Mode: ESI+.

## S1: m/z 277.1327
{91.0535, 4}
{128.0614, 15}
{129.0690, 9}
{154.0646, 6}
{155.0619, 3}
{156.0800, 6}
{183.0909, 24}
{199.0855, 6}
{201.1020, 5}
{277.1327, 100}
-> Composition C18H17N2O+; not identified further. tR 509 s.
Peak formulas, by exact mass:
277.1327: C18H17N2O+ precursor
201.1020: C12H13N2O+ (loss of C6H4)
199.0855: C12H11N2O+ (loss of C6H6)
183.0909: C12H11N2+ (loss of C6H6O)
156.0800: C11H10N+
154.0646: C11H8N+
129.0690: C10H9+
128.0614: C10H8+•
91.0535: C7H7+

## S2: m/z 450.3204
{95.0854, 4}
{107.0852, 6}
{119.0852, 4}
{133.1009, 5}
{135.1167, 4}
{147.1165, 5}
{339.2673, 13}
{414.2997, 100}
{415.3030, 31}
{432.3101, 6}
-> [M+H]+ of C26H43NO5: Glycoursodeoxycholic acid, CC(CCC(=O)NCC(=O)O)C1CCC2C3C(O)CC4CC(O)CCC4(C)C3CCC12C, or an isomer much like it. Class: Steroids and steroid derivatives. tR 510 s.
Peak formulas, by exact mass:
432.3101: C26H42NO4+ (loss of H2O)
414.2997: C26H40NO3+ (loss of 2 H2O)
339.2673: C24H35O+
147.1165: C11H15+
135.1167: C10H15+
133.1009: C10H13+
119.0852: C9H11+
107.0852: C8H11+

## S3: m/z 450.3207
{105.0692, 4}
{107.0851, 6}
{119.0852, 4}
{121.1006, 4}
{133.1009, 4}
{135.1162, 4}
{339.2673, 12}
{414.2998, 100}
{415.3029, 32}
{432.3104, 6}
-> [M+H]+ of C26H43NO5: Glycoursodeoxycholic acid, CC(CCC(=O)NCC(=O)O)C1CCC2C3C(O)CC4CC(O)CCC4(C)C3CCC12C, or an isomer much like it. Class: Steroids and steroid derivatives. tR 511 s.
Peak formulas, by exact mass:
432.3104: C26H42NO4+ (loss of H2O)
414.2998: C26H40NO3+ (loss of 2 H2O)
339.2673: C24H35O+
135.1162: C10H15+
133.1009: C10H13+
119.0852: C9H11+
107.0851: C8H11+
105.0692: C8H9+

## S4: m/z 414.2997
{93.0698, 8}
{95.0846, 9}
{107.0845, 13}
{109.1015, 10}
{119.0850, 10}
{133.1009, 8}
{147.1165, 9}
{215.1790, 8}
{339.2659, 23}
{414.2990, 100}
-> Composition C26H40NO3+; not identified further. Class: Steroids and steroid derivatives. May be an in-source fragment. tR 511 s.
Peak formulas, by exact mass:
414.2990: C26H40NO3+ precursor
339.2659: C24H35O+ (loss of C2H5NO2)
215.1790: C16H23+
147.1165: C11H15+
133.1009: C10H13+
119.0850: C9H11+
109.1015: C8H13+
107.0845: C8H11+
95.0846: C7H11+
93.0698: C7H9+

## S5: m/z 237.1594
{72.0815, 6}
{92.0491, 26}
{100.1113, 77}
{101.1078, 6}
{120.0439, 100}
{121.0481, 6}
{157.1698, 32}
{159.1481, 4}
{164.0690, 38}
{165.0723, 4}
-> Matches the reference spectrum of Procaine. Formula C13H20N2O2, ion [M+H]+, structure CCN(CC)CCOC(=O)c1ccc(N)cc1. Isomers are not excluded. Belongs to Benzenoids / Benzene and substituted derivatives. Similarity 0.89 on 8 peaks. tR 513 s.
Peak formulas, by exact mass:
164.0690: C9H10NO2+ (*CCOC(=O)c1ccc(N)cc1)
120.0439: C7H6NO+ (*C(=O)c1ccc(N)cc1)
101.1078: C5H13N2+
100.1113: C6H14N+
92.0491: C6H6N+
72.0815: C4H10N+ (*N(CC)CC)

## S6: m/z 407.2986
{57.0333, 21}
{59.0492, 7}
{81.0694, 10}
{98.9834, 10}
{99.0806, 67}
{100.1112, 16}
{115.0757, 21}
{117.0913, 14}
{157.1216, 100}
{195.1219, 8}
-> Ion C21H43O7+, likely [M+H]+ of C21H42O7; structure open. Class: Organooxygen compounds. tR 516 s.
Peak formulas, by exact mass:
195.1219: C8H19O5+
157.1216: C9H17O2+
117.0913: C6H13O2+
115.0757: C6H11O2+
99.0806: C6H11O+
81.0694: C6H9+
59.0492: C3H7O+
57.0333: C3H5O+
Possible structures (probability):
C=CCOCC(C)OCC(C)OCC(C)OCC(C)OCC(C)OCC(C)O as [M+H]+ 0.27
PPG (7), CC(O)COC(C)COC(C)COC(C)COC(C)COC(C)COC(C)CO as [M+H-H2O]+ 0.04
something else 0.69

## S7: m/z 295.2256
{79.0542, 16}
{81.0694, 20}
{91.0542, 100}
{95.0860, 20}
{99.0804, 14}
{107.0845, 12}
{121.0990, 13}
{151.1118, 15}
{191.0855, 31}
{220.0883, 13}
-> Composition C18H31O3+; not identified further. tR 516 s.
Peak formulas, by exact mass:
151.1118: C10H15O+
107.0845: C8H11+
99.0804: C6H11O+
95.0860: C7H11+
91.0542: C7H7+
81.0694: C6H9+
79.0542: C6H7+

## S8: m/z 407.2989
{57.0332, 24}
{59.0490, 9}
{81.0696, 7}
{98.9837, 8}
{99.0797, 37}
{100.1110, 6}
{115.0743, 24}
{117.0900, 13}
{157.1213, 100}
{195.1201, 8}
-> Ion C21H43O7+, likely [M+H]+ of C21H42O7; structure open. Class: Organooxygen compounds. tR 517 s.
Peak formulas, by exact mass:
157.1213: C9H17O2+
117.0900: C6H13O2+
115.0743: C6H11O2+
99.0797: C6H11O+
81.0696: C6H9+
59.0490: C3H7O+
57.0332: C3H5O+
Possible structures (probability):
C=CCOCC(C)OCC(C)OCC(C)OCC(C)OCC(C)OCC(C)O as [M+H]+ 0.27
PPG (7), CC(O)COC(C)COC(C)COC(C)COC(C)COC(C)COC(C)CO as [M+H-H2O]+ 0.04
something else 0.69

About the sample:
Organism: Streptomyces sp. BRA-346
Mass spectrometer: ESI-qQTOF Impact II
Dose: 100 uM
Medium: A1 medium
Treatment: procaine
Title: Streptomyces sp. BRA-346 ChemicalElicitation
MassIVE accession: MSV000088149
